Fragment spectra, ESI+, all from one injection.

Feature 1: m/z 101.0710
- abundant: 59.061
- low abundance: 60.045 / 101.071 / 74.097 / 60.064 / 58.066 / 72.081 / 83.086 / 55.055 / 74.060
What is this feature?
C4H9N2O+; most likely C4H8N2O as [M+H]+. No structure assigned. Likely class: Carboxylic acids and derivatives. tR 6.6 min.
Ranked candidates for C4H8N2O [M+H]+: CC(=O)N(C)C=N (in silico): 0.20; not listed: 0.80
Annotated peaks: 101.071: C4H9N2O+ (precursor); 60.045: C2H6NO+ (C2H3N lost); 59.061: C2H7N2+ (C2H2O lost)

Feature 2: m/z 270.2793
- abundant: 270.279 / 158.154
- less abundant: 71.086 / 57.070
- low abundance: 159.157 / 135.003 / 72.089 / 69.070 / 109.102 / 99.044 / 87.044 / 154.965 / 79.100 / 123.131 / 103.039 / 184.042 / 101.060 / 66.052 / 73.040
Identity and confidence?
C17H36NO+; most likely C17H35NO as [M+H]+. No structure assigned. tR 6.7 min.
Ranked candidates for C17H35NO [M+H]+: N,N-bis(2-ethylhexyl)formamide, CCCCC(CC)CN(C=O)CC(CC)CCCC: 0.24; N-octylnonanamide, CCCCCCCCNC(=O)CCCCCCCC: 0.06; N,N-dioctylformamide, CCCCCCCCN(C=O)CCCCCCCC: 0.04; not listed: 0.66
Annotated peaks: 270.279: C17H36NO+ (precursor); 158.154: C9H20NO+; 71.086: C5H11+; 57.070: C4H9+

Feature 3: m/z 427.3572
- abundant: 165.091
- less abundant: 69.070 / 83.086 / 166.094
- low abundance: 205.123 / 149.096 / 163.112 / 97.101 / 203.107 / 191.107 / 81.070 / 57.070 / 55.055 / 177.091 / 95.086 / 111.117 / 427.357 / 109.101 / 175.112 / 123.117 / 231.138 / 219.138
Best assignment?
The ion is C29H47O2+. Likely class: Prenol lipids. tR 6.8 min.
Annotated peaks: 427.357: C29H47O2+ (precursor); 205.123: C13H17O2+; 203.107: C13H15O2+; 191.107: C12H15O2+; 177.091: C11H13O2+; 165.091: C10H13O2+; 163.112: C11H15O+; 149.096: C10H13O+; 97.101: C7H13+; 95.086: C7H11+; 83.086: C6H11+; 81.070: C6H9+; 69.070: C5H9+; 57.070: C4H9+; 55.055: C4H7+

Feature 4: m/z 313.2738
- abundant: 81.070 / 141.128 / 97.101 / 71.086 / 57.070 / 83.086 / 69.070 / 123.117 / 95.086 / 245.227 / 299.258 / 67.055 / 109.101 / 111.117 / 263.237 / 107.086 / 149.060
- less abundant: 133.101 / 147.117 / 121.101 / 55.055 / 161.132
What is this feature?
The ion is C19H37O3+. Likely class: Fatty Acyls. tR 6.9 min.
Annotated peaks: 299.258: C18H35O3+ (CH2 lost); 263.237: C18H31O+ (CH6O2 lost); 245.227: C18H29+ (CH8O3 lost); 161.132: C12H17+; 147.117: C11H15+; 141.128: C9H17O+; 133.101: C10H13+; 123.117: C9H15+; 121.101: C9H13+; 111.117: C8H15+; 109.101: C8H13+; 107.086: C8H11+; 97.101: C7H13+; 95.086: C7H11+; 83.086: C6H11+; 81.070: C6H9+; 71.086: C5H11+; 69.070: C5H9+; 67.055: C5H7+; 57.070: C4H9+; 55.055: C4H7+

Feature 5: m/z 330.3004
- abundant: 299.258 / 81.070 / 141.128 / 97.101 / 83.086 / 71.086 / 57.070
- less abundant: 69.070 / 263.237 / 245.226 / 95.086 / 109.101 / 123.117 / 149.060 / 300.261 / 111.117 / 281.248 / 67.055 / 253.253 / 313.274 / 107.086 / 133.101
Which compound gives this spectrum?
The ion is C19H40NO3+. tR 6.9 min.
Annotated peaks: 313.274: C19H37O3+ (NH3 lost); 299.258: C18H35O3+ (CH5N lost); 281.248: C18H33O2+ (CH7NO lost); 263.237: C18H31O+ (CH9NO2 lost); 253.253: C17H33O+ (C2H7NO2 lost); 245.226: C18H29+ (CH11NO3 lost); 141.128: C9H17O+; 133.101: C10H13+; 123.117: C9H15+; 111.117: C8H15+; 109.101: C8H13+; 107.086: C8H11+; 97.101: C7H13+; 95.086: C7H11+; 83.086: C6H11+; 81.070: C6H9+; 71.086: C5H11+; 69.070: C5H9+; 67.055: C5H7+; 57.070: C4H9+

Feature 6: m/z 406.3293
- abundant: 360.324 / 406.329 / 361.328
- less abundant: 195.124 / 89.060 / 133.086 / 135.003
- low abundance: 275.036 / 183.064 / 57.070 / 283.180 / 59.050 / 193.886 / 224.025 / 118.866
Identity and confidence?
C23H45NNaO3+; most likely C23H45NO3 as [M+Na]+. No structure assigned. This ion alone may not settle the call. tR 7.0 min.
Annotated peaks: 406.329: C23H45NNaO3+ (precursor); 360.324: C22H43NNaO+ (CH2O2 lost); 59.050: C3H7O+; 57.070: C4H9+

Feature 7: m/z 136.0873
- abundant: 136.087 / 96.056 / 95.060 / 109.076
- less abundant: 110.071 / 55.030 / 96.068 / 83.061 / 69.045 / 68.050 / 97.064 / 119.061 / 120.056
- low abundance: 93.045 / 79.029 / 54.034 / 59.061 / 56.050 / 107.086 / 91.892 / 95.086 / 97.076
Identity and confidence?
Best ion formula, uncertain: C7H10N3+. tR 7.0 min.
Annotated peaks: 136.087: C7H10N3+ (precursor); 120.056: C6H6N3+ (CH4 lost); 119.061: C7H7N2+ (NH3 lost); 110.071: C5H8N3+ (C2H2 lost); 109.076: C6H9N2+ (HCN lost); 97.076: C5H9N2+ (C2HN lost); 96.056: C4H6N3+ (C3H4 lost); 95.060: C5H7N2+ (C2H3N lost); 93.045: C5H5N2+ (C2H5N lost); 83.061: C4H7N2+ (C3H3N lost); 79.029: C4H3N2+ (C3H7N lost); 69.045: C3H5N2+ (C4H5N lost); 68.050: C4H6N+ (C3H4N2 lost); 59.061: C2H7N2+ (C5H3N lost); 56.050: C3H6N+ (C4H4N2 lost); 55.030: C2H3N2+ (C5H7N lost); 54.034: C3H4N+ (C4H6N2 lost)

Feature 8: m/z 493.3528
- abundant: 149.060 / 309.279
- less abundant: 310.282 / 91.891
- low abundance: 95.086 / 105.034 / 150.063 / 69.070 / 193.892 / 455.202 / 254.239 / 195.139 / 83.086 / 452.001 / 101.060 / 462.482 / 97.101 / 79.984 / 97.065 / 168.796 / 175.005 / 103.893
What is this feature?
C29H49O6+; most likely C29H48O6 as [M+H]+. No structure assigned. tR 7.1 min.
Ranked candidates for C29H48O6 [M+H]+: CCCCCCC(O)CCCCCCCCCCC(=O)OCCOCCOC(=O)c1ccccc1 (in silico): 0.20; not listed: 0.80
Annotated peaks: 309.279: C20H37O2+; 149.060: C9H9O2+; 105.034: C7H5O+; 101.060: C5H9O2+; 97.101: C7H13+; 97.065: C6H9O+; 95.086: C7H11+; 83.086: C6H11+; 69.070: C5H9+

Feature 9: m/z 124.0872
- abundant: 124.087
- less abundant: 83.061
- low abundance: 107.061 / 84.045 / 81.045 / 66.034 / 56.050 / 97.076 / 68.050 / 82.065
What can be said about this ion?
The ion is C6H10N3+. tR 7.1 min.
Annotated peaks: 124.087: C6H10N3+ (precursor); 107.061: C6H7N2+ (NH3 lost); 83.061: C4H7N2+ (C2H3N lost); 81.045: C4H5N2+ (C2H5N lost); 66.034: C4H4N+ (C2H6N2 lost); 56.050: C3H6N+ (C3H4N2 lost)

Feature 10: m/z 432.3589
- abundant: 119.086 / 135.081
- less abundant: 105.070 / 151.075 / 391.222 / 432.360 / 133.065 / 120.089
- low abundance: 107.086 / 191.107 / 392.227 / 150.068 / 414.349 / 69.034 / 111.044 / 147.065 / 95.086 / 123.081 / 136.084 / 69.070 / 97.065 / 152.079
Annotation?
Ion C26H46N3O2+; neutral C26H45N3O2, RDBE 6; structure open. tR 7.2 min.
Annotated peaks: 432.360: C26H46N3O2+ (precursor); 414.349: C26H44N3O+ (H2O lost); 191.107: C12H15O2+; 151.075: C9H11O2+; 135.081: C9H11O+; 133.065: C9H9O+; 119.086: C9H11+; 107.086: C8H11+; 105.070: C8H9+

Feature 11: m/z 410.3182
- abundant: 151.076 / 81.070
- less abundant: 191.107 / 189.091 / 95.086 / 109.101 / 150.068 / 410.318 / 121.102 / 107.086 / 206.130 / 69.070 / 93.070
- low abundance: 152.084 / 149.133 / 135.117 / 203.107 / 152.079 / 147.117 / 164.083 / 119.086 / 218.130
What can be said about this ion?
Formula only (level 4): ion C28H42O2+; adduct uncertain. tR 7.5 min.
Annotated peaks: 410.318: C28H42O2+ (precursor); 206.130: C13H18O2+•; 203.107: C13H15O2+; 191.107: C12H15O2+; 189.091: C12H13O2+; 151.076: C9H11O2+; 150.068: C9H10O2+•; 149.133: C11H17+; 147.117: C11H15+; 135.117: C10H15+; 121.102: C9H13+; 119.086: C9H11+; 109.101: C8H13+; 107.086: C8H11+; 95.086: C7H11+; 93.070: C7H9+; 81.070: C6H9+; 69.070: C5H9+

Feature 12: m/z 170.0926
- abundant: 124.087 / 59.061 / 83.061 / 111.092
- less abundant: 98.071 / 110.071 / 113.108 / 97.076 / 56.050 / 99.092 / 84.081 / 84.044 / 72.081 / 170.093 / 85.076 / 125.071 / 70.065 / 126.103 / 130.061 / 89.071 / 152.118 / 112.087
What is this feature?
C7H12N3O2+; most likely C7H11N3O2 as [M+H]+. No structure assigned. tR 8.2 min.
Ranked candidates: 1-Methyl-L-histidine, Cn1cnc(CC(N)C(=O)O)c1 as [M+H]+: 0.06; 3-methylhistidine, C[n+]1c[nH]cc1CC(N)C(=O)O as [M+H]+: 0.06; 2-(1H-imidazol-5-ylmethylamino)propanoic acid, CC(NCc1cnc[nH]1)C(=O)O as [M+H]+: 0.04; not listed: 0.84
Annotated peaks: 170.093: C7H12N3O2+ (precursor); 130.061: C4H8N3O2+ (C3H4 lost); 126.103: C6H12N3+ (CO2 lost); 125.071: C6H9N2O+ (CH3NO lost); 124.087: C6H10N3+ (CH2O2 lost); 112.087: C5H10N3+ (C2H2O2 lost); 111.092: C6H11N2+ (CHNO2 lost); 110.071: C5H8N3+ (C2H4O2 lost); 99.092: C5H11N2+ (C2HNO2 lost); 98.071: C4H8N3+ (C3H4O2 lost); 97.076: C5H9N2+ (C2H3NO2 lost); 89.071: C3H9N2O+ (C4H3NO lost); 85.076: C4H9N2+ (C3H3NO2 lost); 84.081: C5H10N+ (C2H2N2O2 lost); 84.044: C4H6NO+ (C3H6N2O lost); 83.061: C4H7N2+ (C3H5NO2 lost); 72.081: C4H10N+ (C3H2N2O2 lost); 70.065: C4H8N+; 59.061: C2H7N2+; 56.050: C3H6N+

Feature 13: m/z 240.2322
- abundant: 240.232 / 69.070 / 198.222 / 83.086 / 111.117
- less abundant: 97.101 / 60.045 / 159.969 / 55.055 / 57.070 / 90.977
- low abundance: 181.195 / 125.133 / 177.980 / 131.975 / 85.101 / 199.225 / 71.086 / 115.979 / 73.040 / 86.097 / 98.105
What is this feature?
The ion is C15H30NO+. tR 8.3 min.
Annotated peaks: 240.232: C15H30NO+ (precursor); 198.222: C13H28N+ (C2H2O lost); 181.195: C13H25+ (C2H5NO lost); 125.133: C9H17+; 111.117: C8H15+; 97.101: C7H13+; 86.097: C5H12N+; 85.101: C6H13+; 83.086: C6H11+; 71.086: C5H11+; 69.070: C5H9+; 60.045: C2H6NO+; 57.070: C4H9+; 55.055: C4H7+

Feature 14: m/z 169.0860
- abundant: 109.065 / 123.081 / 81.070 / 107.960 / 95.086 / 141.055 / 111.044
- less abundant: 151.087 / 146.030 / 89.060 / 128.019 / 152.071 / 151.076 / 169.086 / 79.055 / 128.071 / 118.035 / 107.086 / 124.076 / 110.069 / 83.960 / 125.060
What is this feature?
The ion is C9H13O3+. tR 9.3 min.
Annotated peaks: 169.086: C9H13O3+ (precursor); 151.076: C9H11O2+ (H2O lost); 141.055: C7H9O3+ (C2H4 lost); 125.060: C7H9O2+ (C2H4O lost); 123.081: C8H11O+ (CH2O2 lost); 111.044: C6H7O2+ (C3H6O lost); 109.065: C7H9O+ (C2H4O2 lost); 107.086: C8H11+ (CH2O3 lost); 95.086: C7H11+ (C2H2O3 lost); 89.060: C4H9O2+ (C5H4O lost); 81.070: C6H9+ (C3H4O3 lost); 79.055: C6H7+ (C3H6O3 lost)

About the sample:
Source: Homo sapiens
Mass spectrometer: Q Exactive
Study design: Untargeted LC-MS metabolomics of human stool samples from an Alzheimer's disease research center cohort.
This injection: material: stool
Dataset: U19 Stanford ADRC Samples
